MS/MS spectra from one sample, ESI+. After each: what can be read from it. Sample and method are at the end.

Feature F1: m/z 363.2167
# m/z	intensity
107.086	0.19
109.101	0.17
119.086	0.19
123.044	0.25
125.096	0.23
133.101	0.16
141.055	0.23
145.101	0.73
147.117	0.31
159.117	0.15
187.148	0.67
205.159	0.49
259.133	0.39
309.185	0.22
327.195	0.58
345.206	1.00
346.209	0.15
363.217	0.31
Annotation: Composition C21H31O5+; not identified further. Estimated probability 1.00. RT 244 s.

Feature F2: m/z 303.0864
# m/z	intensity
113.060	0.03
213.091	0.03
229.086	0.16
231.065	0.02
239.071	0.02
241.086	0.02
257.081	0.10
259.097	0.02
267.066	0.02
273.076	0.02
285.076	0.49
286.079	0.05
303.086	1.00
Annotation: Ion C16H15O6+, likely [M+H]+ of C16H14O6; structure open. Estimated probability 0.94. RT 245 s.

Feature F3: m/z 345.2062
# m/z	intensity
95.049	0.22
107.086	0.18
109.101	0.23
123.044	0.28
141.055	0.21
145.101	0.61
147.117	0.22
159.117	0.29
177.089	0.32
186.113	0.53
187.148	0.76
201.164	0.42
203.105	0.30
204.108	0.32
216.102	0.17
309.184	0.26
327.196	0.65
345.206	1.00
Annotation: Fragments: 327.196 C21H27O3+, 201.164 C15H21+, 187.148 C14H19+, 145.101 C11H13+. Composition C21H29O4+; not identified further. Estimated probability 0.96. RT 246 s.

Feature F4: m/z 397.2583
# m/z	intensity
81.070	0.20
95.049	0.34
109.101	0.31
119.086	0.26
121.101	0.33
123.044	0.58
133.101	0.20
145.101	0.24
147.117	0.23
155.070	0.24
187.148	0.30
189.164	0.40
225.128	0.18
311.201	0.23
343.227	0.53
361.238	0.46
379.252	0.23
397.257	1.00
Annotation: Ion C22H37O6+, likely [M+H]+ of C22H36O6; structure open. Class: Prenol lipids. Estimated probability 0.97. RT 249 s.
Candidates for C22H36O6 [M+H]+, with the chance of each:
  BCA 7, COC1CCC(=O)C(CC2C(C(C)CCC(O)C(C)(C)O)=CCC2(C)O)=C1O, p=0.24
  COC1CC(O)C2=C(CC3C(C(C)CCC(O)C(C)(C)O)=CCC3(C)O2)C1O (in silico), p=0.03
  not listed, p=0.73

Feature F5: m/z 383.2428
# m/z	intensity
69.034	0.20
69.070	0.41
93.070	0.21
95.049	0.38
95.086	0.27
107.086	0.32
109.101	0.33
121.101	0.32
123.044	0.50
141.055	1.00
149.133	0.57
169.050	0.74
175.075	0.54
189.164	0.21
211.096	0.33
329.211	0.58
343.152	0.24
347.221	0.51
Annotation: Peaks explained: 329.211 C21H29O3+, 169.050 C8H9O4+, 149.133 C11H17+, 141.055 C7H9O3+. Composition C21H35O6+; not identified further. Estimated probability 0.99. RT 249 s.

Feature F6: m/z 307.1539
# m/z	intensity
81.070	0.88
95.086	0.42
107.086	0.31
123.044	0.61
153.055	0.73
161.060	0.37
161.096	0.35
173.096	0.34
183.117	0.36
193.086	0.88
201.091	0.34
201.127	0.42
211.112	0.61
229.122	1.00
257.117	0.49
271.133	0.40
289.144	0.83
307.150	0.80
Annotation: Not annotated. RT 250 s.

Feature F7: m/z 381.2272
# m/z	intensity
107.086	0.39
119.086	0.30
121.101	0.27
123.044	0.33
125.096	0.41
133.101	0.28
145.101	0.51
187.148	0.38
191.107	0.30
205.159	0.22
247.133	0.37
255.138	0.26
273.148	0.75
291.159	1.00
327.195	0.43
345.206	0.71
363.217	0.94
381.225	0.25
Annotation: Composition C21H33O6+; not identified further. Estimated probability 1.00. RT 251 s.

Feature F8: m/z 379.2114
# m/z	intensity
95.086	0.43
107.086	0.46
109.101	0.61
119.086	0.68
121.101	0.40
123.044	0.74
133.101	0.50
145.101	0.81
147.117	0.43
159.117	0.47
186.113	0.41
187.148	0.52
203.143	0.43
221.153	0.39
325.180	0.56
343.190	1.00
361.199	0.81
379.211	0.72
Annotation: Fragment formulas: 343.190 C21H27O4+, 145.101 C11H13+. Ion C21H31O6+, likely [M+H]+ of C21H30O6; structure open. Estimated probability 0.91. RT 253 s.

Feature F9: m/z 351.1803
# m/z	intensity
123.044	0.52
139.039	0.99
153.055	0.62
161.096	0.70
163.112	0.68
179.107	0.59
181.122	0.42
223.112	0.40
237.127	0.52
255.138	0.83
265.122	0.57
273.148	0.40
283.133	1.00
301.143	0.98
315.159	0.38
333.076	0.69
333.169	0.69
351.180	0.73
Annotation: Peaks explained: 283.133 C18H19O3+, 139.039 C7H7O3+. Ion C19H27O6+, likely [M+H]+ of C19H26O6; structure open. Estimated probability 0.84. RT 253 s.
Candidates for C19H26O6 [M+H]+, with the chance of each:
  COC(=O)C(C)=CCCC(C)=CCC1(CC(=O)O)CC(=O)CCC1=O, p=0.07
  C=C(CCC(=O)O)C1CCC2(C)OC3=C(CC12)C(=O)C(OC)CC3O (in silico), p=0.03
  not listed, p=0.90

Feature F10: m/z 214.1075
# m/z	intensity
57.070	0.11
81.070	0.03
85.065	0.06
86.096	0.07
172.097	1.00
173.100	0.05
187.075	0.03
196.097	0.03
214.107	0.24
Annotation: Composition C10H16NO4+; not identified further. Estimated probability 1.00. RT 253 s.

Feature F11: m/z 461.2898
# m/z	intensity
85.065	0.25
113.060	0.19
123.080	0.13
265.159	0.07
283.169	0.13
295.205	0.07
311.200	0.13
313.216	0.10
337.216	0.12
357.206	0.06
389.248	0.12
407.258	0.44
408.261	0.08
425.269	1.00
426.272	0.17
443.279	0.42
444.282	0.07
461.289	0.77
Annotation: Composition C27H41O6+; not identified further. Estimated probability 0.98. RT 255 s.

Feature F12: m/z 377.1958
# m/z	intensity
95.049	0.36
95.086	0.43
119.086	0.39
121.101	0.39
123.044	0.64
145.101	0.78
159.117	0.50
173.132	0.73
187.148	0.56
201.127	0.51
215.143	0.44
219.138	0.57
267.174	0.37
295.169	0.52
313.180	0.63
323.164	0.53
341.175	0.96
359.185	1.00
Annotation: Fragment formulas: 359.185 C21H27O5+, 341.175 C21H25O4+, 145.101 C11H13+. Composition C21H29O6+; not identified further. Estimated probability 1.00. RT 255 s.

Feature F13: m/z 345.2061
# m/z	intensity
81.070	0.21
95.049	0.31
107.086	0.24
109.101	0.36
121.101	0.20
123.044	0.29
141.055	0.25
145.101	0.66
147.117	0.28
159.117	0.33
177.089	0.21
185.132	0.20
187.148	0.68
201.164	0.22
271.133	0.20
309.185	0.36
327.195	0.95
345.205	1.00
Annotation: Composition C21H29O4+; not identified further. Estimated probability 1.00. RT 257 s.

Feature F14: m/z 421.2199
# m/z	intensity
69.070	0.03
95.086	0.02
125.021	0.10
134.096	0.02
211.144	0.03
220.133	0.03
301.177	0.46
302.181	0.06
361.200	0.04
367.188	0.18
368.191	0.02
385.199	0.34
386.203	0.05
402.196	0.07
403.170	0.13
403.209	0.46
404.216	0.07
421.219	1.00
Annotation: Ion C21H34NaO7+, likely [M+Na]+ of C21H34O7; structure open. Estimated probability 0.96. RT 259 s.

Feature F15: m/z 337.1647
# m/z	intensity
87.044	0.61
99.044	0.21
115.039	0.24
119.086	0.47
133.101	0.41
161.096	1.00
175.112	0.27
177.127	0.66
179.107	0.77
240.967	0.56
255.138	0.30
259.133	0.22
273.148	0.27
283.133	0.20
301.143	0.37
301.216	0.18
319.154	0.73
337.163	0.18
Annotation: Composition C18H25O6+; not identified further. Estimated probability 0.99. RT 259 s.

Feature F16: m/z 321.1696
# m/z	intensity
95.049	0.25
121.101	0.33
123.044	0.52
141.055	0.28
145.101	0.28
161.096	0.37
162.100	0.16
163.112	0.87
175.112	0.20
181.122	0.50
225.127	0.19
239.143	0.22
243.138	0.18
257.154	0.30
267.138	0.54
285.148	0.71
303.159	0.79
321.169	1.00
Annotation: Fragments: 303.159 C18H23O4+, 285.148 C18H21O3+, 163.112 C11H15O+. Ion C18H25O5+, likely [M+H]+ of C18H24O5; structure open. Estimated probability 0.97. RT 263 s.
Candidates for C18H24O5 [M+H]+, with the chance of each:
  CC12CCC3C(CCC4(O)C(O)C(=O)C=CC34O)C1CCC2=O, p=0.04
  Tricycloalternarene L, CC(CCC(=O)O)C1=CCC2(C)OC3=C(CC12)C(=O)CCC3O, p=0.03
  Tricycloalternarene a, CC(CCC(=O)O)C1=CCC2(C)OC3=C(CC12)C(=O)C(O)CC3, p=0.03
  not listed, p=0.90

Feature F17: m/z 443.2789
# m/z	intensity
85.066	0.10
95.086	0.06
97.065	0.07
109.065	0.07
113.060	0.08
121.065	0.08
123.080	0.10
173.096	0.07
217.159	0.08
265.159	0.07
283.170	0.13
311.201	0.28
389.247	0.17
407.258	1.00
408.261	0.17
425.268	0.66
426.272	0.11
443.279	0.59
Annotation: Composition C27H39O5+; not identified further. Estimated probability 1.00. RT 265 s.

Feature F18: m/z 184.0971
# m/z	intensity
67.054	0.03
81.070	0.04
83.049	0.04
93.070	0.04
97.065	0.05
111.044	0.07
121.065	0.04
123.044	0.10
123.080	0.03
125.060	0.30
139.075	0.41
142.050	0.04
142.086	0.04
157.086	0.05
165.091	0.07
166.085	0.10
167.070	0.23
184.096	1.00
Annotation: Composition C9H14NO3+; not identified further. Estimated probability 1.00. RT 268 s.

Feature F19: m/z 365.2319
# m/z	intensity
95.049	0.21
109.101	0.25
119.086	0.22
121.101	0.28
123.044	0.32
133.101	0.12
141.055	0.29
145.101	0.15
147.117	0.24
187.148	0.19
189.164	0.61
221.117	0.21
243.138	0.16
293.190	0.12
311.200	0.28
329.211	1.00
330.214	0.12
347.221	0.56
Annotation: Composition C21H33O5+; not identified further. Estimated probability 1.00. RT 269 s.

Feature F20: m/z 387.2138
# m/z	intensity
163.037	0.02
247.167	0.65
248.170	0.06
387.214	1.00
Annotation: Ion C21H32NaO5+, likely [M+Na]+ of C21H32O5; structure open. Estimated probability 0.98. RT 269 s.
Candidates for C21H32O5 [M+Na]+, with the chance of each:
  Talarolutin B, CC1CC(=O)C2=C(O1)OC1(C)CCC3C(C)(C)C(O)CC(O)C3(C)C1C2, p=0.22
  Tricycloalternarene 6a, CC(CCC(O)C(C)(C)O)C1=CCC2(C)OC3=C(CC12)C(=O)CCC3O, p=0.11
  Tricycloalternarene E, CC(CO)CCCC(C)C1=CCC2(C)OC3=C(CC12O)C(=O)C(O)CC3, p=0.11
  Tricycloalternarene 6b, CC(CCC(O)C(C)(C)O)C1=CCC2(C)OC3=C(CC12)C(=O)C(O)CC3, p=0.08
  not listed, p=0.48

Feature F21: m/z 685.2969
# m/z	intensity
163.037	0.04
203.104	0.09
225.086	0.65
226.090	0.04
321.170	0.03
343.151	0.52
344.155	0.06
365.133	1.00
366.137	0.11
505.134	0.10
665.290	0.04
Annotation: Unknown. RT 272 s.

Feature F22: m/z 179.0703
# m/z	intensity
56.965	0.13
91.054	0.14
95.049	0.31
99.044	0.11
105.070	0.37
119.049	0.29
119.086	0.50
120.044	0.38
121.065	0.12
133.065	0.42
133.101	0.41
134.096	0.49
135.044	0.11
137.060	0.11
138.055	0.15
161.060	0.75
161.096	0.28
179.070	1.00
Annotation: Ion C10H11O3+, likely [M+H]+ of C10H10O3; structure open. Estimated probability 0.94. RT 275 s.

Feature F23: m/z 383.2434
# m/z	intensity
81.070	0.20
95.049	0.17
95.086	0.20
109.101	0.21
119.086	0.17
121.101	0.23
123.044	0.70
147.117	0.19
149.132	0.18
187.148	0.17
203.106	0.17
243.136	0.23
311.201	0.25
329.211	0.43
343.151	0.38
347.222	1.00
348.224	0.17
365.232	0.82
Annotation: Assigned ions: 365.232 C21H33O5+, 347.222 C21H31O4+. Composition C21H35O6+; not identified further. Estimated probability 1.00. RT 276 s.

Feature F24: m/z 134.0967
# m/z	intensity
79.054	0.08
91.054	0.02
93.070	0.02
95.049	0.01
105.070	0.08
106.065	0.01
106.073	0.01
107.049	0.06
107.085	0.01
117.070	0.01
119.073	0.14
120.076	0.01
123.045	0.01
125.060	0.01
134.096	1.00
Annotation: Fragment formulas: 105.070 C8H9+, 93.070 C7H9+, 91.054 C7H7+, 79.054 C6H7+. Composition C9H12N+; not identified further. Estimated probability 1.00. RT 277 s.
Candidates, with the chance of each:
  Halostachine, CNCC(O)c1ccccc1 as [M+H-H2O]+, p=0.08
  2-methyl-1H-azonine, Cc1ccccccc[nH]1 as [M+H]+, p=0.06
  3-methyl-1H-azonine, Cc1cccccc[nH]c1 as [M+H]+, p=0.04
  not listed, p=0.82

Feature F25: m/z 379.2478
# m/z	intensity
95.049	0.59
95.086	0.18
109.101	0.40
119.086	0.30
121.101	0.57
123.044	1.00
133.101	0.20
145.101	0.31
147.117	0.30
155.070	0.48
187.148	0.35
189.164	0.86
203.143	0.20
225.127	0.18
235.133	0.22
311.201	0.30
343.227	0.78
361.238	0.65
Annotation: Composition C22H35O5+; not identified further. Class: Prenol lipids. Estimated probability 1.00. RT 277 s.

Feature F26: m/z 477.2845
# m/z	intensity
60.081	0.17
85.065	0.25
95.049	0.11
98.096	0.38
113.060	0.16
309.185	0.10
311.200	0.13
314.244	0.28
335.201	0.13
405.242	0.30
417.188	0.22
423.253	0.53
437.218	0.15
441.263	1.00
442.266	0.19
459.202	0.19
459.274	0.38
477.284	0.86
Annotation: Composition C27H41O7+; not identified further. Estimated probability 1.00. RT 278 s.

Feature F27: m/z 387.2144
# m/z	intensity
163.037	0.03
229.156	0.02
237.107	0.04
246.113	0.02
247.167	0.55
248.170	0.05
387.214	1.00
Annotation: Assigned ions: 247.167 C14H24NaO2+, 163.037 C7H8NaO3+. Ion C21H32NaO5+, likely [M+Na]+ of C21H32O5; structure open. Estimated probability 0.97. RT 279 s.
Candidates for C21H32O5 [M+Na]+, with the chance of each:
  Talarolutin B, CC1CC(=O)C2=C(O1)OC1(C)CCC3C(C)(C)C(O)CC(O)C3(C)C1C2, p=0.21
  Tricycloalternarene 6a, CC(CCC(O)C(C)(C)O)C1=CCC2(C)OC3=C(CC12)C(=O)CCC3O, p=0.11
  Tricycloalternarene E, CC(CO)CCCC(C)C1=CCC2(C)OC3=C(CC12O)C(=O)C(O)CC3, p=0.11
  Tricycloalternarene 6b, CC(CCC(O)C(C)(C)O)C1=CCC2(C)OC3=C(CC12)C(=O)C(O)CC3, p=0.08
  not listed, p=0.49

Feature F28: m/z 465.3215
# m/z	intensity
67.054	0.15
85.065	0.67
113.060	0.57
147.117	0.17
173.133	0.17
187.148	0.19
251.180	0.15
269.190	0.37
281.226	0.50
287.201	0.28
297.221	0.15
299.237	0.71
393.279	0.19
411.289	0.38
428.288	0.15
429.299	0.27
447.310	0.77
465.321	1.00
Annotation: Composition C27H45O6+; not identified further. Class: Steroids and steroid derivatives. Estimated probability 1.00. RT 281 s.

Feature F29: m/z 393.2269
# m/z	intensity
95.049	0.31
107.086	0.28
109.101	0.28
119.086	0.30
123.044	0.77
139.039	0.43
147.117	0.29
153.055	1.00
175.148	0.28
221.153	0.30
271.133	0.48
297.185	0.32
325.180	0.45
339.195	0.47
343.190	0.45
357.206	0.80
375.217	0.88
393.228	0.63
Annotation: Fragments: 375.217 C22H31O5+, 357.206 C22H29O4+, 153.055 C8H9O3+, 123.044 C7H7O2+. Composition C22H33O6+; not identified further. Estimated probability 1.00. RT 282 s.

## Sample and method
Species: Alternaria
Instrument: Q Exactive
Study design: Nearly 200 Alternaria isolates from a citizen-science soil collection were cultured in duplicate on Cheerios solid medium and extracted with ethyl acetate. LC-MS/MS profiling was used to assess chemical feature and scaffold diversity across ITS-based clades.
Extract: ethyl acetate
Material: fungal culture extract
Time: 3 weeks
Method: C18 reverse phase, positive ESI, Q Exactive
Dataset: Chemical and Genetic Fungal Diversity
